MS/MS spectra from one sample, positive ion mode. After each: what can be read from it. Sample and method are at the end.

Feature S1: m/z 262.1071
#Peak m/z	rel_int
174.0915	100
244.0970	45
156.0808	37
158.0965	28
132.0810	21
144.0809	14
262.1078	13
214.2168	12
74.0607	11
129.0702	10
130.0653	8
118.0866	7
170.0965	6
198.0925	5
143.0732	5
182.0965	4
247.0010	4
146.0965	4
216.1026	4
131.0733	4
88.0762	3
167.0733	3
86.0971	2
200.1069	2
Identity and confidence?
C14H16NO4+; most likely C14H15NO4 as [M+H]+. No structure assigned. Estimated probability 0.72. Retention 9.1 min.
Assigned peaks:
  74.0607: C3H8NO+
  129.0702: C10H9+
  130.0653: C9H8N+
  132.0810: C9H10N+
  144.0809: C10H10N+
  156.0808: C11H10N+
  158.0965: C11H12N+
  170.0965: C12H12N+
  174.0915: C11H12NO+
  198.0925: C13H12NO+
  244.0970: C14H14NO3+
  262.1078: C14H16NO4+ precursor

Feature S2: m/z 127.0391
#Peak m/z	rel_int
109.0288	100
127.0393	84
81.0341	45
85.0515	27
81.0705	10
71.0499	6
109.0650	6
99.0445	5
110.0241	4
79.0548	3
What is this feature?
Ion formula C6H7O3+; adduct and structure open. Likely class: Phenols. Estimated probability 1.00. Retention 9.4 min.
Assigned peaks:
  71.0499: C4H7O+
  81.0341: C5H5O+
  99.0445: C5H7O2+
  109.0288: C6H5O2+
  127.0393: C6H7O3+ precursor

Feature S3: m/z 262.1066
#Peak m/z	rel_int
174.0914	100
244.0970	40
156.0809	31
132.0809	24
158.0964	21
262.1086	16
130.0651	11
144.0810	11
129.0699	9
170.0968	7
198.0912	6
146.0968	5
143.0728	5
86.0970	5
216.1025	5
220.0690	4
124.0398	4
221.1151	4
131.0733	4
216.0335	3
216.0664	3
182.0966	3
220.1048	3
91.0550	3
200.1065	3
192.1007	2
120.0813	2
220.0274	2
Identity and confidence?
C14H16NO4+; most likely C14H15NO4 as [M+H]+. No structure assigned. Estimated probability 0.73. Retention 9.5 min.
Assigned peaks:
  124.0398: C6H6NO2+
  129.0699: C10H9+
  130.0651: C9H8N+
  132.0809: C9H10N+
  144.0810: C10H10N+
  146.0968: C10H12N+
  156.0809: C11H10N+
  158.0964: C11H12N+
  170.0968: C12H12N+
  174.0914: C11H12NO+
  198.0912: C13H12NO+
  216.1025: C13H14NO2+
  244.0970: C14H14NO3+
  262.1086: C14H16NO4+ precursor

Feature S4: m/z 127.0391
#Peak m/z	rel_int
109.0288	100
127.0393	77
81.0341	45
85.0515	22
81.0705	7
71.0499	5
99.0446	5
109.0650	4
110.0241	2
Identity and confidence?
Ion formula C6H7O3+; adduct and structure open. Estimated probability 1.00. Retention 9.0 min.
Assigned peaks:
  71.0499: C4H7O+
  81.0341: C5H5O+
  99.0446: C5H7O2+
  109.0288: C6H5O2+
  127.0393: C6H7O3+ precursor

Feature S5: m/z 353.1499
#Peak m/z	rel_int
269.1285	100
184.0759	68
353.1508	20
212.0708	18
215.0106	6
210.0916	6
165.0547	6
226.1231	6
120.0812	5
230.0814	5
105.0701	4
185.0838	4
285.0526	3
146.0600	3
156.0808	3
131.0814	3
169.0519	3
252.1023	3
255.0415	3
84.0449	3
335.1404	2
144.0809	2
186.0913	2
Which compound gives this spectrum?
Best formula C20H20N2O4 as [M+H]+; not identified further. Retention 9.1 min.
Assigned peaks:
  105.0701: C8H9+
  120.0812: C8H10N+
  165.0547: C9H9O3+
  184.0759: C12H10NO+
  210.0916: C14H12NO+
  212.0708: C13H10NO2+
  226.1231: C15H16NO+
  230.0814: C13H12NO3+
  269.1285: C16H17N2O2+
  353.1508: C20H21N2O4+ precursor

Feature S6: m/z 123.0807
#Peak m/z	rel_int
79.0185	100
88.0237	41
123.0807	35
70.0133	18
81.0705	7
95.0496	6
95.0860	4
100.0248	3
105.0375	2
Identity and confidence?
C8H11O+; most likely C8H10O as [M+H]+. No structure assigned. Estimated probability 0.96. Retention 9.2 min.
Assigned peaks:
  79.0185: C5H3O+
  81.0705: C6H9+
  95.0496: C6H7O+
  95.0860: C7H11+
  123.0807: C8H11O+ precursor

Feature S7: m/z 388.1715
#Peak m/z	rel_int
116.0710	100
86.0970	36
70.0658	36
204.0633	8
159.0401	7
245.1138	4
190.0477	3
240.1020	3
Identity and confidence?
C16H26N3O8+; most likely C16H25N3O8 as [M+H]+. No structure assigned. Likely class: Carboxylic acids and derivatives. Estimated probability 0.99. Retention 9.1 min.
Assigned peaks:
  70.0658: C4H8N+
  86.0970: C5H12N+
  116.0710: C5H10NO2+
  159.0401: C5H7N2O4+
  245.1138: C10H17N2O5+

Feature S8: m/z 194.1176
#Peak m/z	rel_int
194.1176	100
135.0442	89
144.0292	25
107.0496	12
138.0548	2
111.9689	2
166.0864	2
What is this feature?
Ion formula C11H16NO2+; adduct and structure open. Estimated probability 0.99. Retention 9.5 min.
Assigned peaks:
  107.0496: C7H7O+
  135.0442: C8H7O2+
  194.1176: C11H16NO2+ precursor

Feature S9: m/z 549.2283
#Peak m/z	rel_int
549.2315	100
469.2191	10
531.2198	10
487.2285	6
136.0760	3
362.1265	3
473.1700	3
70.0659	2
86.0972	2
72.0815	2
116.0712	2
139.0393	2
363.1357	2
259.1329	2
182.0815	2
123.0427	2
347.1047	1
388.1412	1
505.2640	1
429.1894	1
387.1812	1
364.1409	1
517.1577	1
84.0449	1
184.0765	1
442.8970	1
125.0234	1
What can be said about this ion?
Best formula C23H27F3N10O3 as [M+H]+; not identified further. Retention 9.4 min.
Assigned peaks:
  70.0659: C4H8N+
  72.0815: C4H10N+
  84.0449: C4H6NO+
  86.0972: C5H12N+
  116.0712: C5H10NO2+
  125.0234: C6H5O3+
  136.0760: C8H10NO+
  139.0393: C7H7O3+
  182.0815: C9H12NO3+
  347.1047: C13H11F2N9O+•
  362.1265: C19H16N5O3+
  363.1357: C17H14FN9+•
  364.1409: C19H18N5O3+
  531.2198: C23H26F3N10O2+
  549.2315: C23H28F3N10O3+ precursor

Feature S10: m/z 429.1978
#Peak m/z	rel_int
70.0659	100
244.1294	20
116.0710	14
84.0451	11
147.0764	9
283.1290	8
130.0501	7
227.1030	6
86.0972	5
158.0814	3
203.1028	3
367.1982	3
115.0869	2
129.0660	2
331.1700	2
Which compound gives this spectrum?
C18H29N4O8+; most likely C18H28N4O8 as [M+H]+. No structure assigned. Likely class: Carboxylic acids and derivatives. Estimated probability 1.00. Retention 8.9 min.
Assigned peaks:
  70.0659: C4H8N+
  84.0451: C4H6NO+
  86.0972: C5H12N+
  116.0710: C5H10NO2+
  130.0501: C5H8NO3+
  147.0764: C5H11N2O3+
  227.1030: C10H15N2O4+
  244.1294: C10H18N3O4+
  283.1290: C13H19N2O5+

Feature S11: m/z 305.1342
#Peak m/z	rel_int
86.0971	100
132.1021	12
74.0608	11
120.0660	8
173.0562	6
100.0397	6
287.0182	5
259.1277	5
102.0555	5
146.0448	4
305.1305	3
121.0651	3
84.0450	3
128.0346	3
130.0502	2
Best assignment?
C12H21N2O7+; most likely C12H20N2O7 as [M+H]+. No structure assigned. Likely class: Carboxylic acids and derivatives. Estimated probability 0.97. Retention 9.0 min.
Assigned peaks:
  74.0608: C3H8NO+
  86.0971: C5H12N+
  100.0397: C4H6NO2+
  102.0555: C4H8NO2+
  120.0660: C4H10NO3+
  132.1021: C6H14NO2+
  173.0562: C6H9N2O4+

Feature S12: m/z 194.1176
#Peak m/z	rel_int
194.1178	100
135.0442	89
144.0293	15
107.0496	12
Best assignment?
Ion formula C11H16NO2+; adduct and structure open. Estimated probability 1.00. Retention 9.1 min.
Assigned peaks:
  107.0496: C7H7O+
  135.0442: C8H7O2+
  194.1178: C11H16NO2+ precursor

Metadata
Instrument: Q Exactive
Run type: blank
Project: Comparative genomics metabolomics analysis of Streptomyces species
